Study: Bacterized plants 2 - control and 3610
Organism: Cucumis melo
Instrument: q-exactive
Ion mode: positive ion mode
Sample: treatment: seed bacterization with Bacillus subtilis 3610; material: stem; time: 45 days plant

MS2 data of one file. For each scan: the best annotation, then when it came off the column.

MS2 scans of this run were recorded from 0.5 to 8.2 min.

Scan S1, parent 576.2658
DOMINANT [> 70 %]:
173.0962 [C12H13O+]	215.1069 [C14H15O2+]	233.1171 [C14H17O3+]
MAJOR [30–70 %]:
121.0646 [C8H9O+]	187.1118 [C13H15O+]
MINOR [10–30 %]:
105.0699 [C8H9+]	133.0648 [C9H9O+]	145.1012 [C11H13+]	159.1171 [C12H15+]	197.0962 [C14H13O+]	205.1221 [C13H17O2+]	337.1285 [C17H21O7+]	355.1388 [C17H23O8+]
TRACE [≤ 10 %]:
125.0597 [C7H9O2+]	143.0702 [C7H11O3+]	159.0807 [C11H11O+]	169.1020 [C13H13+]
-> Likely formula C26H38O13 ([M+NH4]+, ion C26H42NO13+). Retention time: 210 s.

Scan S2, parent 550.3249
DOMINANT [> 70 %]:
85.0286 [C4H5O2+]	95.0856 [C7H11+]	105.0701 [C8H9+]	107.0856 [C8H11+]	109.1013 [C8H13+]	147.1169 [C11H15+]	203.1794 [C15H23+]
MAJOR [30–70 %]:
81.0702 [C6H9+]	93.0699 [C7H9+]	97.0287 [C5H5O2+]	115.0391 [C5H7O3+]	119.0858 [C9H11+]	121.1015 [C9H13+]	127.0394 [C6H7O3+]	133.0495 [C5H9O4+]	133.1012 [C10H13+]	145.0498 [C6H9O4+]	161.1327 [C12H17+]
MINOR [10–30 %]:
91.0541 [C7H7+]	123.1171 [C9H15+]	135.1168 [C10H15+]	163.1485 [C12H19+]	259.0806 [C11H15O7+]	295.1006
TRACE [≤ 10 %]:
104.1072	184.0733	223.0604 [C11H11O5+]	241.0707 [C11H13O6+]
-> Ion formula C26H48NO11+; adduct and structure open. Retention time: 196 s.

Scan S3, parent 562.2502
DOMINANT [> 70 %]:
173.0963 [C12H13O+]	215.1070 [C14H15O2+]
MAJOR [30–70 %]:
145.1013 [C11H13+]	187.1118 [C13H15O+]	233.1174 [C14H17O3+]
MINOR [10–30 %]:
105.0700 [C8H9+]	121.0648 [C8H9O+]	133.0648 [C9H9O+]	159.1168 [C12H15+]	197.0963 [C14H13O+]	205.1226 [C13H17O2+]	337.1287 [C17H21O7+]
TRACE [≤ 10 %]:
93.0699 [C7H9+]	97.0650 [C6H9O+]	107.0492 [C7H7O+]	125.0598 [C7H9O2+]	143.0705 [C7H11O3+]	145.0648 [C10H9O+]	158.0729	159.0806 [C11H11O+]	169.1011 [C13H13+]	179.0854 [C14H11+]	355.1383 [C17H23O8+]
-> Likely formula C25H36O13 ([M+NH4]+, ion C25H40NO13+). Retention time: 198 s.

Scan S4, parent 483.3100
DOMINANT [> 70 %]:
147.1170 [C11H15+]	189.1275 [C13H17O+]	483.3113 [C30H43O5+ precursor]
MAJOR [30–70 %]:
95.0859 [C7H11+]	109.0649 [C7H9O+]	109.1013 [C8H13+]	123.0805 [C8H11O+]	145.1016 [C11H13+]	149.0963 [C10H13O+]	175.1119 [C12H15O+]	187.1120 [C13H15O+]	217.1609	423.2876	425.2715	447.2896 [C30H39O3+ (2 H2O lost)]	465.3032
MINOR [10–30 %]:
171.1178 [C13H15+]	213.1266 [C15H17O+]	221.1333 [C17H17+]	241.1621	247.0434	333.0784
-> Ion formula C30H43O5+; adduct and structure open. Retention time: 200 s.

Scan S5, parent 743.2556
DOMINANT [> 70 %]:
313.0702 [C17H13O6+]
MAJOR [30–70 %]:
283.0599 [C16H11O5+]	337.0706 [C19H13O6+]
MINOR [10–30 %]:
93.0699 [C7H9+]	121.1012 [C9H13+]	149.0964 [C10H13O+]	367.0815 [C20H15O7+]	379.0824 [C21H15O7+]	397.0913 [C21H17O8+]	415.1025 [C21H19O9+]	433.1130 [C21H21O10+]
TRACE [≤ 10 %]:
81.0335 [C5H5O+]	107.0855 [C8H11+]	131.0856 [C10H11+]	271.0602 [C15H11O5+]	293.1389 [C16H21O5+]	309.0757 [C18H13O5+]	323.0914 [C19H15O5+]	349.0717 [C20H13O6+]	361.0706 [C21H13O6+]	683.3425
-> Likely formula C37H42O16 ([M+H]+, ion C37H43O16+). Retention time: 212 s.

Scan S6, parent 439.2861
DOMINANT [> 70 %]:
95.0492 [C6H7O+]	147.1169 [C11H15+]	161.1327 [C12H17+]	189.1275 [C13H17O+]	439.2848 [C28H39O4+ precursor]
MAJOR [30–70 %]:
97.0650 [C6H9O+]	105.0700 [C8H9+]	107.0854 [C8H11+]	111.0804 [C7H11O+]	119.0856 [C9H11+]	133.1010 [C10H13+]	139.0756 [C8H11O2+]	145.1013 [C11H13+]	171.1171 [C13H15+]	173.1329 [C13H17+]	190.1354 [C13H18O+•]	210.1856	249.1644 [C19H21+ (C9H18O4 lost)]	421.2729 [C28H37O3+ (H2O lost)]
MINOR [10–30 %]:
93.0699 [C7H9+]	121.1012 [C9H13+]	135.0807 [C9H11O+]	161.0963 [C11H13O+]	191.1430 [C13H19O+]	197.1325 [C15H17+]	223.1488 [C17H19+]	265.1962 [C20H25+ (C8H14O4 lost)]	282.1984 [C20H26O+•]
-> Ion formula C28H39O4+; adduct and structure open. Class: Steroids and steroid derivatives. Retention time: 267 s.

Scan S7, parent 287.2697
DOMINANT [> 70 %]:
226.2168 [C14H28NO+ (C2H7NO lost)]
MINOR [10–30 %]:
270.2428 [C16H32NO2+ (NH3 lost)]	287.2692 [C16H35N2O2+ precursor]
-> Likely formula C16H34N2O2 ([M+H]+, ion C16H35N2O2+). Retention time: 253 s.
Ranked candidates for C16H34N2O2 [M+H]+: 23% N-[2-(2-hydroxyethylamino)ethyl]dodecanamide, CCCCCCCCCCCC(=O)NCCNCCO; 77% other

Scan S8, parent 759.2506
DOMINANT [> 70 %]:
329.0656 [C17H13O7+]
MAJOR [30–70 %]:
299.0548 [C16H11O6+]	353.0658 [C19H13O7+]
MINOR [10–30 %]:
93.0699 [C7H9+]	121.1012 [C9H13+]	149.0962 [C10H13O+]	325.0707 [C18H13O6+]	383.0765 [C20H15O8+]	395.0762 [C21H15O8+]	413.0865 [C21H17O9+]	431.0974 [C21H19O10+]	449.1080 [C21H21O11+]
TRACE [≤ 10 %]:
131.0856 [C10H11+]	287.0550 [C15H11O6+]	293.1384 [C16H21O5+]	311.0547 [C17H11O6+]	339.0871 [C19H15O6+]	365.0671 [C20H13O7+]	377.0657 [C21H13O7+]
-> Likely formula C37H42O17 ([M+H]+, ion C37H43O17+). Class: Flavonoids. Retention time: 197 s.

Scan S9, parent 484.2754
DOMINANT [> 70 %]:
85.0286 [C4H5O2+]	97.0285 [C5H5O2+]	115.0390 [C5H7O3+]
MAJOR [30–70 %]:
85.1013	127.0391 [C6H7O3+]	133.0496 [C5H9O4+]	145.0496 [C6H9O4+]	173.1541
MINOR [10–30 %]:
127.1481	241.0706 [C11H13O6+]	287.1851 [C15H27O5+ (C6H15NO6 lost)]
TRACE [≤ 10 %]:
87.0442 [C4H7O2+]	99.0440 [C5H7O2+]	103.0389 [C4H7O3+]	109.0285 [C6H5O2+]	144.0654	150.0766 [C5H12NO4+]	155.1424 [C10H19O+]	163.0604 [C6H11O5+]	193.0495 [C10H9O4+]	223.0598	259.0823 [C11H15O7+]	317.1962 [C16H29O6+ (C5H13NO5 lost)]	447.3480
-> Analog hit: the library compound | CC1(C)C2CCC(COC3OC(COC4OCC(O)(CO)C4O)C(O)C(O)C3O)C1C2 | [M+NH4]+ | delta +18.0106 | +H2O. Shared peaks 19, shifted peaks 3. That gives C21H42NO11+. Treat the relationship as a lead only. Retention time: 196 s.

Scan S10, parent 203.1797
DOMINANT [> 70 %]:
203.1796 [C15H23+ precursor]
MAJOR [30–70 %]:
95.0856 [C7H11+ (C8H12 lost)]	105.0699 [C8H9+ (C7H14 lost)]	109.1012 [C8H13+ (C7H10 lost)]	147.1170 [C11H15+ (C4H8 lost)]
MINOR [10–30 %]:
81.0701 [C6H9+ (C9H14 lost)]	84.9597	93.0699 [C7H9+ (C8H14 lost)]	107.0854 [C8H11+ (C7H12 lost)]	112.1122	119.0855 [C9H11+ (C6H12 lost)]	121.1013 [C9H13+ (C6H10 lost)]	123.1167 [C9H15+ (C6H8 lost)]	129.1386	133.1011 [C10H13+ (C5H10 lost)]	161.1326 [C12H17+ (C3H6 lost)]	162.0078
TRACE [≤ 10 %]:
79.0543 [C6H7+ (C9H16 lost)]	83.0857 [C6H11+ (C9H12 lost)]	91.0545 [C7H7+ (C8H16 lost)]	135.1168 [C10H15+ (C5H8 lost)]	143.9971	145.1013 [C11H13+ (C4H10 lost)]	175.1484 [C13H19+ (C2H4 lost)]
-> Ion formula C15H23+; adduct and structure open. Retention time: 210 s.

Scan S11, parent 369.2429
DOMINANT [> 70 %]:
327.2318 [C22H31O2+ (C2H2O lost)]
MINOR [10–30 %]:
83.0493 [C5H7O+]	123.0805 [C8H11O+]	299.2362 [C21H31O+ (C3H2O2 lost)]	369.2426 [C24H33O3+ precursor]
TRACE [≤ 10 %]:
121.1012 [C9H13+]	269.1889	309.2211 [C22H29O+ (C2H4O2 lost)]	351.2312 [C24H31O2+ (H2O lost)]
-> Ion formula C24H33O3+; adduct and structure open. Retention time: 230 s.
